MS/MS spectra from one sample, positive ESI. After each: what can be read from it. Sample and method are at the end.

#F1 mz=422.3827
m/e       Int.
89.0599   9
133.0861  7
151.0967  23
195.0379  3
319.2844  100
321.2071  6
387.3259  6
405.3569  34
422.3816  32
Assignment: Likely formula C23H48O5 ([M+NH4]+, ion C23H52NO5+). RT 2.9 min.
Annotated peaks: 422.3816 = C23H52NO5+ precursor; 405.3569 = C23H49O5+ (loss of NH3); 319.2844 = C18H39O4+; 151.0967 = C6H15O4+

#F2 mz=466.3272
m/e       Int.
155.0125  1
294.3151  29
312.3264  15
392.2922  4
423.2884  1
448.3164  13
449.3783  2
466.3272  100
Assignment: Likely formula C23H48NO6P ([M+H]+, ion C23H49NO6P+). RT 2.9 min.
Annotated peaks: 466.3272 = C23H49NO6P+ precursor; 423.2884 = C21H44O6P+ (loss of C2H5N); 392.2922 = C20H43NO4P+ (loss of C3H6O2); 312.3264 = C20H42NO+; 294.3151 = C20H40N+

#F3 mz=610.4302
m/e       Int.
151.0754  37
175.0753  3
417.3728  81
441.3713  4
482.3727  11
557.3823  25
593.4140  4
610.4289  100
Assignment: Likely formula C34H56O8 ([M+NH4]+, ion C34H60NO8+). RT 3.1 min.
Annotated peaks: 610.4289 = C34H60NO8+ precursor; 557.3823 = C34H53O6+ (loss of 2 H2O + NH3); 482.3727 = C24H52NO8+; 441.3713 = C30H49O2+; 417.3728 = C28H49O2+; 151.0754 = C9H11O2+
Structure candidates for C34H56O8 [M+NH4]+, most likely first: Cc1c(OC2OC(C(=O)O)C(O)C(O)C2O)cc2c(c1C)OC(C)(CCCC(C)CCCC(C)CCCC(C)C)CC2 (in silico) 0.19; none of these 0.81

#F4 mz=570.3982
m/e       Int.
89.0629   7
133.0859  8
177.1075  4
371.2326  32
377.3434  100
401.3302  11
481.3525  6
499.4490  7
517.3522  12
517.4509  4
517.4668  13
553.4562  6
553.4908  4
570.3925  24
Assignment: Composition C31H56NO8+; not identified further. RT 3.1 min.
Annotated peaks: 517.3522 = C31H49O6+ (loss of 2 H2O + NH3); 481.3525 = C28H49O6+ (loss of C3H7NO2); 401.3302 = C26H43NO2+•; 377.3434 = C25H45O2+; 371.2326 = C19H33NO6+•

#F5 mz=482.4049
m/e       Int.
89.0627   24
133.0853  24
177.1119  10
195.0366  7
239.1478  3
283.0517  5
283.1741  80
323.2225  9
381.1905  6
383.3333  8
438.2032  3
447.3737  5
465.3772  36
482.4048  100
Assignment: Likely formula C25H52O7 ([M+NH4]+, ion C25H56NO7+). Class: Organooxygen compounds. RT 3.2 min.
Annotated peaks: 482.4048 = C25H56NO7+ precursor; 465.3772 = C25H53O7+ (loss of NH3); 283.1741 = C12H27O7+
Structure candidates for C25H52O7 [M+NH4]+, most likely first: CCCCCCCCCCCCCOCCOCCOCCOCCOCCOCCO 0.22; CCCCCCCCCCCC(C)OCCOCCOCCOCCOCCOCCO (in silico) 0.10; none of these 0.68

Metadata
Organism: Homo sapiens
Clinical group: treatment-resistant depression
Treatment: electroconvulsive therapy
Method: QTOF positive mode
Material: blood plasma
Time: about 3 weeks, before tenth ECT
Study: Metabolomics Workbench ST000775 - GNPS - Michigan Biomarkers for Refractory Depression (Bluebird) metabolomics pilot study
Repository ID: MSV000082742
